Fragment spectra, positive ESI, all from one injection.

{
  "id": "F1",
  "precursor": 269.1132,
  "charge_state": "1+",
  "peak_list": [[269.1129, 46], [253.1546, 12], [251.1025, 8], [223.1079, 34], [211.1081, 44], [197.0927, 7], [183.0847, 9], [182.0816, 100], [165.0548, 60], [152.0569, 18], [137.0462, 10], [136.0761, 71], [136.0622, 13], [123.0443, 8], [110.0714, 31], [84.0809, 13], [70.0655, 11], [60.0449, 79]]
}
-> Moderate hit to Ser-Tyr, NC(CO)C(=O)NC(Cc1ccc(O)cc1)C(=O)O; C12H16N2O5 as [M+H]+. The formula is firmer than the structure. Compound class: Organic acids and derivatives / Carboxylic acids and derivatives. RT 0.4 min.
Fragment ions: 269.1129 C12H17N2O5+ precursor; 251.1025 C12H15N2O4+ loss of H2O; 223.1079 C11H15N2O3+ loss of CH2O2; 182.0816 C9H12NO3+ loss of C3H5NO2; 165.0548 C9H9O3+; 136.0761 C8H10NO+; 123.0443 C7H7O2+; 60.0449 C2H6NO+

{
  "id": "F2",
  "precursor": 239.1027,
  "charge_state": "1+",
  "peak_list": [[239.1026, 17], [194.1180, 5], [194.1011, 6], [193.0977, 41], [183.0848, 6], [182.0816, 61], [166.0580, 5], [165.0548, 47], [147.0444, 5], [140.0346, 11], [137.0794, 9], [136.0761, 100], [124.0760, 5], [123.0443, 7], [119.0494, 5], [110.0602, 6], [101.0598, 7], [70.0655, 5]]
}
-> C11H14N2O4, seen as [M+H]+. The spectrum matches Gly-Tyr, Oc1ccc(CC(NC(=O)CN)C(=O)O)cc1 (MSI level 2). Class: Organic acids and derivatives > Carboxylic acids and derivatives. RT 0.4 min.
Fragment ions: 239.1026 C11H15N2O4+ precursor; 193.0977 C10H13N2O2+ loss of CH2O2; 182.0816 C9H12NO3+ (piece *NC(Cc1ccc(O)cc1)C(=O)O); 165.0548 C9H9O3+ (piece *C(Cc1ccc(O)cc1)C(=O)O); 147.0444 C9H7O2+ loss of C2H8N2O2; 140.0346 C6H6NO3+ loss of C5H9NO; 136.0761 C8H10NO+ tyrosine immonium; 123.0443 C7H7O2+; 119.0494 C8H7O+; 70.0655 C4H8N+

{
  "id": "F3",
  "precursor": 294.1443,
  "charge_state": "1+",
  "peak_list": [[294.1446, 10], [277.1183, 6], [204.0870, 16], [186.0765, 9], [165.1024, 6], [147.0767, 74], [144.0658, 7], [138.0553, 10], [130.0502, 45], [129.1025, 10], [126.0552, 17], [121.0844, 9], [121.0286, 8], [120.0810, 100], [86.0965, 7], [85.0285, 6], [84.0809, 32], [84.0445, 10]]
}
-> Tentative: Phe-Gln (C14H19N3O4, [M+H]+), NC(=O)CCC(NC(=O)C(N)Cc1ccccc1)C(=O)O, or a close isomer. RT 0.5 min.
Fragment ions: 294.1446 C14H20N3O4+ precursor; 277.1183 C14H17N2O4+ loss of NH3; 186.0765 C8H12NO4+; 165.1024 C9H13N2O+; 147.0767 C5H11N2O3+; 144.0658 C6H10NO3+; 138.0553 C7H8NO2+; 130.0502 C5H8NO3+; 129.1025 C6H13N2O+; 126.0552 C6H8NO2+; 120.0810 C8H10N+; 86.0965 C5H12N+; 84.0809 C5H10N+; 84.0445 C4H6NO+

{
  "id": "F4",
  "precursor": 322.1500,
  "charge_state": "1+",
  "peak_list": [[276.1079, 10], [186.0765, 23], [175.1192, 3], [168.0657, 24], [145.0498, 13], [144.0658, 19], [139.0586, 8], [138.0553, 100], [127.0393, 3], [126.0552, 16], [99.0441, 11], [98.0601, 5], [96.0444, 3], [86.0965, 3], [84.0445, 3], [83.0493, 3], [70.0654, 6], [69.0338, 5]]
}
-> Ion C13H24NO8+, likely [M+H]+ of C13H23NO8; structure open. Likely class: Organooxygen compounds. RT 0.5 min.
Structure candidates for C13H23NO8 [M+H]+, most likely first: COC(=O)C(C)OC1C(O)C(CO)OC(OC)C1NC(C)=O, p=30%; CC(=O)NC1C(OCCCCC(=O)O)OC(CO)C(O)C1O, p=3%; not listed, p=67%
Fragment ions: 276.1079 C11H18NO7+ loss of C2H6O; 186.0765 C8H12NO4+; 168.0657 C8H10NO3+; 145.0498 C6H9O4+; 144.0658 C6H10NO3+; 138.0553 C7H8NO2+; 126.0552 C6H8NO2+; 99.0441 C5H7O2+; 98.0601 C5H8NO+; 70.0654 C4H8N+; 69.0338 C4H5O+

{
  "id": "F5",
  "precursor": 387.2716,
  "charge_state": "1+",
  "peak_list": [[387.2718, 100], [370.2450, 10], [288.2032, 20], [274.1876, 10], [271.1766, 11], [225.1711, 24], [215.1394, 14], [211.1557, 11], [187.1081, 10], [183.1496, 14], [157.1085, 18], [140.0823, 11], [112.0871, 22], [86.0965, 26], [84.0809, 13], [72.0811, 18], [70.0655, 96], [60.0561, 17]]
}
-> Ion C17H35N6O4+, likely [M+H]+ of C17H34N6O4; structure open. RT 0.6 min.
Fragment ions: 387.2718 C17H35N6O4+ precursor; 370.2450 C17H32N5O4+ loss of NH3; 288.2032 C12H26N5O3+ loss of C5H9NO; 274.1876 C11H24N5O3+; 271.1766 C12H23N4O3+; 225.1711 C11H21N4O+; 215.1394 C10H19N2O3+; 211.1557 C10H19N4O+; 187.1081 C8H15N2O3+; 183.1496 C10H19N2O+; 157.1085 C6H13N4O+; 140.0823 C6H10N3O+; 112.0871 C5H10N3+; 86.0965 C5H12N+; 84.0809 C5H10N+; 72.0811 C4H10N+; 70.0655 C4H8N+

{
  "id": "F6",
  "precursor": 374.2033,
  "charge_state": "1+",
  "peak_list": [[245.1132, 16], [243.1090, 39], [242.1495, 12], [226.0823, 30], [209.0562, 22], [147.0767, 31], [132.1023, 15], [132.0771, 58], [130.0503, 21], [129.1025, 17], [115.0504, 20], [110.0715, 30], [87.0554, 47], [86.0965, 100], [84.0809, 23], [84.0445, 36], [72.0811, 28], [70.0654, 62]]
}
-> Ion C15H28N5O6+, likely [M+H]+ of C15H27N5O6; structure open. Likely class: Polypeptides. RT 0.6 min.
Structure candidates for C15H27N5O6 [M+H]+, most likely first: Asn-Gln-Ile, CCC(C)C(NC(=O)C(CCC(N)=O)NC(=O)C(N)CC(N)=O)C(=O)O, p=9%; Asn-Gln-Leu, CC(C)CC(NC(=O)C(CCC(N)=O)NC(=O)C(N)CC(N)=O)C(=O)O, p=7%; not listed, p=84%
Fragment ions: 245.1132 C10H17N2O5+; 243.1090 C9H15N4O4+; 242.1495 C11H20N3O3+; 226.0823 C9H12N3O4+; 147.0767 C5H11N2O3+; 132.1023 C6H14NO2+; 132.0771 C4H10N3O2+; 130.0503 C5H8NO3+; 129.1025 C6H13N2O+; 115.0504 C4H7N2O2+; 110.0715 C5H8N3+; 87.0554 C3H7N2O+; 86.0965 C5H12N+; 84.0809 C5H10N+; 84.0445 C4H6NO+; 72.0811 C4H10N+; 70.0654 C4H8N+

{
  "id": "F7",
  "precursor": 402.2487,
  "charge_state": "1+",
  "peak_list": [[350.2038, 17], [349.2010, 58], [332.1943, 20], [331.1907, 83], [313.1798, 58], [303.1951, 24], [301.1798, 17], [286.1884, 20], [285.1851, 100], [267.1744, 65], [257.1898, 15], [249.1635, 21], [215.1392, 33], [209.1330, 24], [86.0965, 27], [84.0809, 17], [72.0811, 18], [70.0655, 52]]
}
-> Composition C20H36NO7+; not identified further. RT 0.7 min.
Fragment ions: 349.2010 C20H29O5+ loss of 2 H2O + NH3; 331.1907 C20H27O4+ loss of H9NO3; 313.1798 C20H25O3+ loss of H11NO4; 303.1951 C19H27O3+ loss of CH9NO4; 301.1798 C19H25O3+; 285.1851 C19H25O2+; 267.1744 C19H23O+; 257.1898 C18H25O+; 209.1330 C16H17+

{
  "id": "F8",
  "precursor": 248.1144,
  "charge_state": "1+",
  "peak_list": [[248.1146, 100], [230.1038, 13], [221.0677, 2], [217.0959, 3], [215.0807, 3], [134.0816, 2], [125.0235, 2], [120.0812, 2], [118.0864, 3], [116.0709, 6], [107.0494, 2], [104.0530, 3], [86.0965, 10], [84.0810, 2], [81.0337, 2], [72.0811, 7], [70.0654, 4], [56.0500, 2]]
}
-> Best ion formula, uncertain: C11H14N5O2+. RT 0.8 min.
Fragment ions: 248.1146 C11H14N5O2+ precursor; 230.1038 C11H12N5O+ loss of H2O; 217.0959 C10H11N5O+•; 215.0807 C10H9N5O+•; 120.0812 C8H10N+; 116.0709 C5H10NO2+; 107.0494 C7H7O+; 84.0810 C5H10N+; 81.0337 C5H5O+; 72.0811 C4H10N+; 70.0654 C4H8N+; 56.0500 C3H6N+

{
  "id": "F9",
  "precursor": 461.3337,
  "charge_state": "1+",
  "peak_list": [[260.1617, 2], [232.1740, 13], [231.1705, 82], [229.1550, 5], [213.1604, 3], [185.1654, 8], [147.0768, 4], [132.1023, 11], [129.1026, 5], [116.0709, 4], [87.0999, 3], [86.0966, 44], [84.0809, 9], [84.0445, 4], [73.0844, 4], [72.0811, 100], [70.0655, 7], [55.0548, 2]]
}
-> Composition C22H45N4O6+; not identified further. Likely class: Carboxylic acids and derivatives. RT 0.8 min.
Fragment ions: 231.1705 C11H23N2O3+; 229.1550 C11H21N2O3+; 185.1654 C10H21N2O+; 132.1023 C6H14NO2+; 129.1026 C6H13N2O+; 86.0966 C5H12N+; 84.0809 C5H10N+; 72.0811 C4H10N+; 70.0655 C4H8N+

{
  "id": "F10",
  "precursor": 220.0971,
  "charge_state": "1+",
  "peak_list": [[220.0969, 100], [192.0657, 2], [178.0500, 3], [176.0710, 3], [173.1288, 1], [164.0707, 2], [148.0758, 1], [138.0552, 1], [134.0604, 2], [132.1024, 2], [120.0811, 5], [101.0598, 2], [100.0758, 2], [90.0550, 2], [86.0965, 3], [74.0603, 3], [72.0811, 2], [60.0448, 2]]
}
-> Best ion formula, uncertain: C12H14NO3+. RT 0.9 min.
Fragment ions: 220.0969 C12H14NO3+ precursor; 192.0657 C10H10NO3+ loss of C2H4; 178.0500 C9H8NO3+ loss of C3H6; 176.0710 C10H10NO2+ loss of C2H4O; 164.0707 C9H10NO2+ loss of C3H4O; 148.0758 C9H10NO+ loss of C3H4O2; 138.0552 C7H8NO2+ loss of C5H6O; 134.0604 C8H8NO+ loss of C4H6O2; 120.0811 C8H10N+; 101.0598 C5H9O2+; 100.0758 C5H10NO+; 90.0550 C3H8NO2+; 74.0603 C3H8NO+; 72.0811 C4H10N+; 60.0448 C2H6NO+

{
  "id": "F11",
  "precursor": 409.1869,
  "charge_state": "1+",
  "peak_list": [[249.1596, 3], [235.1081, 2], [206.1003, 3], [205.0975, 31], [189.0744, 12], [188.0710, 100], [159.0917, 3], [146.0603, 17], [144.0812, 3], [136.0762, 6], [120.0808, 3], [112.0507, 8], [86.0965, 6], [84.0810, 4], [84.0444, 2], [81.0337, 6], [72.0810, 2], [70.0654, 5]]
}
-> Composition C22H25N4O4+; not identified further. Likely class: Indoles and derivatives. RT 1.0 min.
Structure candidates for C11H12N2O2 [2M+H]+, most likely first: Tryptophan, NC(Cc1c[nH]c2ccccc12)C(=O)O, p=30%; not listed, p=70%
Fragment ions: 205.0975 C11H13N2O2+; 188.0710 C11H10NO2+; 146.0603 C9H8NO+; 136.0762 C8H10NO+; 112.0507 C4H6N3O+; 86.0965 C5H12N+; 81.0337 C5H5O+; 70.0654 C4H8N+

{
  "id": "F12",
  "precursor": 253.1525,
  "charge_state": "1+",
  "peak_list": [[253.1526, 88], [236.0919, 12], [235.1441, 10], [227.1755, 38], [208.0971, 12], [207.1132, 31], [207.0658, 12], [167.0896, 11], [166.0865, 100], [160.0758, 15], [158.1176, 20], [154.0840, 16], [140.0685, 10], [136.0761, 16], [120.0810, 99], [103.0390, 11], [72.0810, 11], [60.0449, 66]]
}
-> Ion C11H22N2NaO3+, likely [M+Na]+ of C11H22N2O3; structure open. Likely class: Carboxylic acids and derivatives. RT 1.1 min.
Structure candidates for C11H22N2O3 [M+Na]+, most likely first: ValylIsoleucine, CCC(C)C(NC(=O)C(N)C(C)C)C(=O)O, p=4%; Valylleucine, CC(C)CC(NC(=O)C(N)C(C)C)C(=O)O, p=4%; H-Ile-Val-OH, CCC(C)C(N)C(=O)NC(C(=O)O)C(C)C, p=3%; Leucylvaline, CC(C)CC(N)C(=O)NC(C(=O)O)C(C)C, p=3%; not listed, p=86%
Fragment ions: 253.1526 C11H22N2NaO3+ precursor; 166.0865 C9H12NO2+ loss of C2H10NNaO; 158.1176 C8H16NO2+ loss of C3H6NNaO; 154.0840 C6H13NNaO2+ loss of C5H9NO; 140.0685 C5H11NNaO2+; 136.0761 C8H10NO+; 120.0810 C8H10N+; 103.0390 C4H7O3+; 72.0810 C4H10N+; 60.0449 C2H6NO+

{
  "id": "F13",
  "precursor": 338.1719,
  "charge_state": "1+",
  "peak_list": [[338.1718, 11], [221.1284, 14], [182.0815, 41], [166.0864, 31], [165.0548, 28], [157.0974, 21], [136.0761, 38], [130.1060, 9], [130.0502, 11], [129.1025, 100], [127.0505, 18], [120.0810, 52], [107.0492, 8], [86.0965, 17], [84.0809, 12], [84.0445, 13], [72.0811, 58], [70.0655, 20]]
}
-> Ion C16H24N3O5+, likely [M+H]+ of C16H23N3O5; structure open. RT 1.1 min.
Fragment ions: 338.1718 C16H24N3O5+ precursor; 221.1284 C12H17N2O2+; 182.0815 C9H12NO3+; 166.0864 C9H12NO2+; 165.0548 C9H9O3+; 157.0974 C7H13N2O2+; 136.0761 C8H10NO+; 130.0502 C5H8NO3+; 129.1025 C6H13N2O+; 127.0505 C5H7N2O2+; 120.0810 C8H10N+; 107.0492 C7H7O+; 86.0965 C5H12N+; 84.0809 C5H10N+; 84.0445 C4H6NO+; 72.0811 C4H10N+; 70.0655 C4H8N+

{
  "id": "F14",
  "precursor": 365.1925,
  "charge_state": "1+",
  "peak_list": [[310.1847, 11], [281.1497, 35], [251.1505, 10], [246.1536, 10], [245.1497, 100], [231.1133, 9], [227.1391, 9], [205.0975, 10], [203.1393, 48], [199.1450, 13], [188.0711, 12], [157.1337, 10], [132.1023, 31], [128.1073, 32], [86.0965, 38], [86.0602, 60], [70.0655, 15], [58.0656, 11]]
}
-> Ion C15H29N2O8+, likely [M+H]+ of C15H28N2O8; structure open. RT 1.1 min.
Fragment ions: 281.1497 C14H21N2O4+ loss of CH8O4; 245.1497 C11H21N2O4+; 231.1133 C13H15N2O2+; 227.1391 C11H19N2O3+; 203.1393 C9H19N2O3+; 199.1450 C10H19N2O2+; 188.0711 C11H10NO2+; 157.1337 C8H17N2O+; 132.1023 C6H14NO2+; 128.1073 C7H14NO+; 86.0965 C5H12N+; 86.0602 C4H8NO+; 70.0655 C4H8N+; 58.0656 C3H8N+

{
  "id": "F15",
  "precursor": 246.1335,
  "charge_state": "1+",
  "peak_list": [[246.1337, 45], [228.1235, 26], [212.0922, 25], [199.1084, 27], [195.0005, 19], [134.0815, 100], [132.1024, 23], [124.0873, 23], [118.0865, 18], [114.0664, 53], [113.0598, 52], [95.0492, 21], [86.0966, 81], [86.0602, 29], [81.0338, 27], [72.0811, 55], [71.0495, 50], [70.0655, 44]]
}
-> Ion C11H20NO5+, likely [M+H]+ of C11H19NO5; structure open. Likely class: Carboxylic acids and derivatives. RT 1.2 min.
Fragment ions: 246.1337 C11H20NO5+ precursor; 228.1235 C11H18NO4+ loss of H2O; 212.0922 C10H14NO4+ loss of CH6O; 134.0815 C5H12NO3+; 132.1024 C6H14NO2+; 118.0865 C5H12NO2+; 113.0598 C6H9O2+; 95.0492 C6H7O+; 86.0966 C5H12N+; 86.0602 C4H8NO+; 81.0338 C5H5O+; 72.0811 C4H10N+; 71.0495 C4H7O+; 70.0655 C4H8N+

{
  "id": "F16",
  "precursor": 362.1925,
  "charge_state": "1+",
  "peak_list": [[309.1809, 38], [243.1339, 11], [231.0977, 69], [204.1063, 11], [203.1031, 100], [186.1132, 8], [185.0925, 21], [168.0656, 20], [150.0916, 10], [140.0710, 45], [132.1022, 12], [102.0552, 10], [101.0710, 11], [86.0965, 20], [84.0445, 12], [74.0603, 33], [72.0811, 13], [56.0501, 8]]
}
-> Ion C15H28N3O7+, likely [M+H]+ of C15H27N3O7; structure open. RT 1.2 min.
Structure candidates for C15H27N3O7 [M+H]+, most likely first: Thr-Glu-Leu, CC(C)CC(NC(=O)C(CCC(=O)O)NC(=O)C(N)C(C)O)C(=O)O, p=6%; Thr-Glu-Ile, CCC(C)C(NC(=O)C(CCC(=O)O)NC(=O)C(N)C(C)O)C(=O)O, p=5%; not listed, p=89%
Fragment ions: 243.1339 C11H19N2O4+; 231.0977 C9H15N2O5+; 203.1031 C8H15N2O4+; 186.1132 C9H16NO3+; 185.0925 C8H13N2O3+; 168.0656 C8H10NO3+; 150.0916 C9H12NO+; 140.0710 C7H10NO2+; 132.1022 C6H14NO2+; 102.0552 C4H8NO2+; 101.0710 C4H9N2O+; 86.0965 C5H12N+; 84.0445 C4H6NO+; 74.0603 C3H8NO+; 72.0811 C4H10N+; 56.0501 C3H6N+

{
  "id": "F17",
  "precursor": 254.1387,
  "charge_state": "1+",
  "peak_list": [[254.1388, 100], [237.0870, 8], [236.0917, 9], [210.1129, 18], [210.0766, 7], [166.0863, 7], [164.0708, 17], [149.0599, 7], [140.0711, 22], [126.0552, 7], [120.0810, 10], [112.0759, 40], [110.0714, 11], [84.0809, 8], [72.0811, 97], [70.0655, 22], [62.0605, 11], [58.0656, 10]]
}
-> Ion C13H20NO4+, likely [M+H]+ of C13H19NO4; structure open. RT 1.3 min.
Fragment ions: 254.1388 C13H20NO4+ precursor; 210.1129 C11H16NO3+ loss of C2H4O; 210.0766 C10H12NO4+ loss of C3H8; 166.0863 C9H12NO2+ loss of C4H8O2; 164.0708 C9H10NO2+ loss of C4H10O2; 149.0599 C9H9O2+; 140.0711 C7H10NO2+; 126.0552 C6H8NO2+; 120.0810 C8H10N+; 112.0759 C6H10NO+; 84.0809 C5H10N+; 72.0811 C4H10N+; 70.0655 C4H8N+; 62.0605 C2H8NO+; 58.0656 C3H8N+

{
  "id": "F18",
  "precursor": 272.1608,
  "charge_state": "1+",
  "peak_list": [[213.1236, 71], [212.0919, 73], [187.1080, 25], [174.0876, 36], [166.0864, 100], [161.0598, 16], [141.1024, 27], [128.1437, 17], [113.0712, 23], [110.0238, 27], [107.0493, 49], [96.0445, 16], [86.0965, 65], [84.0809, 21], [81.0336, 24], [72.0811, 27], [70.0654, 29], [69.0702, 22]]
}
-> Ion C12H22N3O4+, likely [M+H]+ of C12H21N3O4; structure open. Likely class: Carboxylic acids and derivatives. RT 1.4 min.
Fragment ions: 213.1236 C10H17N2O3+ loss of C2H5NO; 212.0919 C10H14NO4+ loss of C2H8N2; 187.1080 C8H15N2O3+ loss of C4H7NO; 174.0876 C6H12N3O3+ loss of C6H10O; 166.0864 C9H12NO2+; 161.0598 C10H9O2+; 141.1024 C7H13N2O+; 128.1437 C8H18N+; 113.0712 C5H9N2O+; 110.0238 C5H4NO2+; 107.0493 C7H7O+; 96.0445 C5H6NO+; 86.0965 C5H12N+; 84.0809 C5H10N+; 81.0336 C5H5O+; 72.0811 C4H10N+; 70.0654 C4H8N+; 69.0702 C5H9+

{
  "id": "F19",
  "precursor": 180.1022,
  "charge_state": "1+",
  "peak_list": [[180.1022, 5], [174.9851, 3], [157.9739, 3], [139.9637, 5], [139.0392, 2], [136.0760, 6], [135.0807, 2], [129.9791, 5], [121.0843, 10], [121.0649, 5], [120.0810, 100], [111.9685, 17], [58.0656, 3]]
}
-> Methyl l-phenylalaninate, COC(=O)C(N)Cc1ccccc1; C10H13NO2, [M+H]+. No standard was run. Likely class: Carboxylic acids and derivatives. RT 1.4 min.
Structure candidates for C10H13NO2 [M+H]+, most likely first: Methyl l-phenylalaninate, COC(=O)C(N)Cc1ccccc1, p=98%; not listed, p=2%
Fragment ions: 180.1022 C10H14NO2+ precursor; 136.0760 C8H10NO+ loss of C2H4O; 121.0649 C8H9O+ loss of C2H5NO; 120.0810 C8H10N+ phenylalanine immonium

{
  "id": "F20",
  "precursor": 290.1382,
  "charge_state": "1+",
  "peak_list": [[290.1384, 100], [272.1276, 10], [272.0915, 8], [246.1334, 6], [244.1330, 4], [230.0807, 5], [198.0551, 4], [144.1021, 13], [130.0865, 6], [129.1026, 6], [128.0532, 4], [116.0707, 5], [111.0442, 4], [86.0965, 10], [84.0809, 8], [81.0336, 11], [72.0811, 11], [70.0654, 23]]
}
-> Best ion formula, uncertain: C16H20NO4+. RT 1.4 min.
Fragment ions: 290.1384 C16H20NO4+ precursor; 272.1276 C16H18NO3+ loss of H2O; 244.1330 C15H18NO2+ loss of CH2O2; 230.0807 C13H12NO3+ loss of C3H8O; 144.1021 C7H14NO2+; 130.0865 C6H12NO2+; 116.0707 C5H10NO2+; 111.0442 C6H7O2+; 86.0965 C5H12N+; 84.0809 C5H10N+; 81.0336 C5H5O+; 72.0811 C4H10N+; 70.0654 C4H8N+

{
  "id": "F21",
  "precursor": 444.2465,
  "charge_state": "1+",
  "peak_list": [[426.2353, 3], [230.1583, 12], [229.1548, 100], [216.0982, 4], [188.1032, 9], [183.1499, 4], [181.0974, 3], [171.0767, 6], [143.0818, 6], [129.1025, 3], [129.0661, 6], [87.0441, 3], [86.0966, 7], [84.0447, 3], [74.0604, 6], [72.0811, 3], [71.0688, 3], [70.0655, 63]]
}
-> Ion C19H34N5O7+, likely [M+H]+ of C19H33N5O7; structure open. RT 1.4 min.
Fragment ions: 229.1548 C11H21N2O3+; 188.1032 C7H14N3O3+; 171.0767 C7H11N2O3+; 143.0818 C6H11N2O2+; 129.0661 C5H9N2O2+; 86.0966 C5H12N+; 74.0604 C3H8NO+; 70.0655 C4H8N+

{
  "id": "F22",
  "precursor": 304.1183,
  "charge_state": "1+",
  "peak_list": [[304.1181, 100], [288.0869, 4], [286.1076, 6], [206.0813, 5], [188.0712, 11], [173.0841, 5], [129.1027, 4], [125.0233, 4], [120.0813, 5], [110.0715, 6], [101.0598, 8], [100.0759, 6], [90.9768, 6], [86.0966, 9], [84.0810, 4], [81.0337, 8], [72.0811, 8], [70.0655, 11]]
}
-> Best ion formula, uncertain: C16H18NO5+. Another ion of the same compound would help confirm this. RT 1.5 min.
Fragment ions: 304.1181 C16H18NO5+ precursor; 288.0869 C15H14NO5+ loss of CH4; 286.1076 C16H16NO4+ loss of H2O; 206.0813 C11H12NO3+ loss of C5H6O2; 188.0712 C11H10NO2+; 173.0841 C11H11NO+•; 125.0233 C6H5O3+; 120.0813 C8H10N+; 101.0598 C5H9O2+; 100.0759 C5H10NO+; 86.0966 C5H12N+; 84.0810 C5H10N+; 81.0337 C5H5O+; 72.0811 C4H10N+; 70.0655 C4H8N+

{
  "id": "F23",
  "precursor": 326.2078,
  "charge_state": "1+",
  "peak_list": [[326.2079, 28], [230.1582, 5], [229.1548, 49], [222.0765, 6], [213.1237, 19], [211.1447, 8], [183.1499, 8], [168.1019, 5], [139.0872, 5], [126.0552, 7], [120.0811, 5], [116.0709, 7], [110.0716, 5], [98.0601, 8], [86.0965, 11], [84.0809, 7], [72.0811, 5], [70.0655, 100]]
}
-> Ion C16H28N3O4+, likely [M+H]+ of C16H27N3O4; structure open. Likely class: Polypeptides. RT 1.5 min.
Structure candidates for C16H27N3O4 [M+H]+, most likely first: Pro-Pro-Ile, CCC(C)C(NC(=O)C1CCCN1C(=O)C1CCCN1)C(=O)O, p=25%; Pro-Pro-Leu, CC(C)CC(NC(=O)C1CCCN1C(=O)C1CCCN1)C(=O)O, p=3%; not listed, p=72%
Fragment ions: 326.2079 C16H28N3O4+ precursor; 229.1548 C11H21N2O3+ loss of C5H7NO; 213.1237 C10H17N2O3+; 211.1447 C11H19N2O2+; 183.1499 C10H19N2O+; 168.1019 C9H14NO2+; 139.0872 C7H11N2O+; 126.0552 C6H8NO2+; 120.0811 C8H10N+; 116.0709 C5H10NO2+; 110.0716 C5H8N3+; 98.0601 C5H8NO+; 86.0965 C5H12N+; 84.0809 C5H10N+; 72.0811 C4H10N+; 70.0655 C4H8N+

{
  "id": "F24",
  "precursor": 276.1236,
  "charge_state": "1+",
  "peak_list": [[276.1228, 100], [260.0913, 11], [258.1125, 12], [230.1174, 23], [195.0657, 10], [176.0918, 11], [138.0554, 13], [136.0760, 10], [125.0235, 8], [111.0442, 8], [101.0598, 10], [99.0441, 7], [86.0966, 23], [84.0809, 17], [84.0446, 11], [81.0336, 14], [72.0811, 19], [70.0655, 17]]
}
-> Best ion formula, uncertain: C15H18NO4+. RT 1.6 min.
Fragment ions: 276.1228 C15H18NO4+ precursor; 260.0913 C14H14NO4+ loss of CH4; 258.1125 C15H16NO3+ loss of H2O; 230.1174 C14H16NO2+ loss of CH2O2; 195.0657 C10H11O4+ loss of C5H7N; 176.0918 C7H14NO4+; 138.0554 C7H8NO2+; 136.0760 C8H10NO+; 125.0235 C6H5O3+; 111.0442 C6H7O2+; 101.0598 C5H9O2+; 99.0441 C5H7O2+; 86.0966 C5H12N+; 84.0809 C5H10N+; 84.0446 C4H6NO+; 81.0336 C5H5O+; 72.0811 C4H10N+; 70.0655 C4H8N+

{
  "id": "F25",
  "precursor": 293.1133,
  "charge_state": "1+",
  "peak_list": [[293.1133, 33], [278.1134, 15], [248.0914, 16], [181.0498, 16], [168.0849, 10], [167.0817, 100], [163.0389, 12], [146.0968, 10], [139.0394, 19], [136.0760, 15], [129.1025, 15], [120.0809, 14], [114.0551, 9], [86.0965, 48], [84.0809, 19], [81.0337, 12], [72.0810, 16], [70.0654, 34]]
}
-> Ion C14H17N2O5+, likely [M+H]+ of C14H16N2O5; structure open. RT 1.9 min.
Fragment ions: 293.1133 C14H17N2O5+ precursor; 248.0914 C13H14NO4+ loss of CH3NO; 181.0498 C9H9O4+; 167.0817 C8H11N2O2+; 163.0389 C9H7O3+; 146.0968 C10H12N+; 139.0394 C7H7O3+; 136.0760 C8H10NO+; 129.1025 C6H13N2O+; 120.0809 C8H10N+; 114.0551 C5H8NO2+; 86.0965 C5H12N+; 84.0809 C5H10N+; 81.0337 C5H5O+; 72.0810 C4H10N+; 70.0654 C4H8N+

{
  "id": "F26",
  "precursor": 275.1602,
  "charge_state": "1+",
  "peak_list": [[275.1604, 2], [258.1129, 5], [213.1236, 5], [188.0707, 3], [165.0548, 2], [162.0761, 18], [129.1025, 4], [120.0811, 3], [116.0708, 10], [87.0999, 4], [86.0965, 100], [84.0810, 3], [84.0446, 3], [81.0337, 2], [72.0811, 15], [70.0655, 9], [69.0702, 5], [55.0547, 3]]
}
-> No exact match. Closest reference: Leu-Glu, CC(C)CC(N)C(=O)NC(CCC(=O)O)C(=O)O ([M+H]+ 261.1445), shifted by +14.0157 (+CH2). That gives C12H22N2O5 ([M+H]+). Suggests one more CH2 (methylated form or homolog). Treat the relationship as a lead only. RT 2.1 min.
Fragment ions: 275.1604 C12H23N2O5+ precursor; 162.0761 C6H12NO4+; 129.1025 C6H13N2O+; 116.0708 C5H10NO2+; 86.0965 C5H12N+; 84.0810 C5H10N+; 84.0446 C4H6NO+; 72.0811 C4H10N+; 70.0655 C4H8N+; 69.0702 C5H9+

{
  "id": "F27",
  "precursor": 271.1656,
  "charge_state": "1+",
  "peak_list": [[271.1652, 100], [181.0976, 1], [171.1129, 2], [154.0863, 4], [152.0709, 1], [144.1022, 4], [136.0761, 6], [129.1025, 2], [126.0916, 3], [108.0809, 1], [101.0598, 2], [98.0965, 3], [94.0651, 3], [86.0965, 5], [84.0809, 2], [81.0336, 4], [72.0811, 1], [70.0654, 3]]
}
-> Best ion formula, uncertain: C13H23N2O4+. RT 2.1 min.
Fragment ions: 271.1652 C13H23N2O4+ precursor; 181.0976 C9H13N2O2+ loss of C4H10O2; 171.1129 C8H15N2O2+; 154.0863 C8H12NO2+; 152.0709 C8H10NO2+; 144.1022 C7H14NO2+; 136.0761 C8H10NO+; 129.1025 C6H13N2O+; 126.0916 C7H12NO+; 108.0809 C7H10N+; 101.0598 C5H9O2+; 98.0965 C6H12N+; 94.0651 C6H8N+; 86.0965 C5H12N+; 84.0809 C5H10N+; 81.0336 C5H5O+; 72.0811 C4H10N+; 70.0654 C4H8N+

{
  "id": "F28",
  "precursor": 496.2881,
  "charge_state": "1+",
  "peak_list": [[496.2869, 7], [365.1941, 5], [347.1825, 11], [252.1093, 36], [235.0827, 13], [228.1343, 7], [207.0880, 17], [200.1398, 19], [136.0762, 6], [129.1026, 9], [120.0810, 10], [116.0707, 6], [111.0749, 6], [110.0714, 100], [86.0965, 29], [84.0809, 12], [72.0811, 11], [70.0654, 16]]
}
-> Ion C22H38N7O6+, likely [M+H]+ of C22H37N7O6; structure open. Likely class: Polypeptides. RT 2.3 min.
Fragment ions: 496.2869 C22H38N7O6+ precursor; 365.1941 C16H25N6O4+; 347.1825 C16H23N6O3+; 252.1093 C10H14N5O3+; 235.0827 C10H11N4O3+; 228.1343 C10H18N3O3+; 207.0880 C9H11N4O2+; 200.1398 C9H18N3O2+; 136.0762 C8H10NO+; 129.1026 C6H13N2O+; 120.0810 C8H10N+; 116.0707 C5H10NO2+; 110.0714 C5H8N3+; 86.0965 C5H12N+; 84.0809 C5H10N+; 72.0811 C4H10N+; 70.0654 C4H8N+

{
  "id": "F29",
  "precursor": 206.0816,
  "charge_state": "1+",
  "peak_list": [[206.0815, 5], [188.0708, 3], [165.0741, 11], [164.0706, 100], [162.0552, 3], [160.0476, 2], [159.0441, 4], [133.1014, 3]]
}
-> Best ion formula, uncertain: C11H12NO3+. Another ion of the same compound would help confirm this. RT 2.4 min.
Fragment ions: 206.0815 C11H12NO3+ precursor; 164.0706 C9H10NO2+ loss of C2H2O

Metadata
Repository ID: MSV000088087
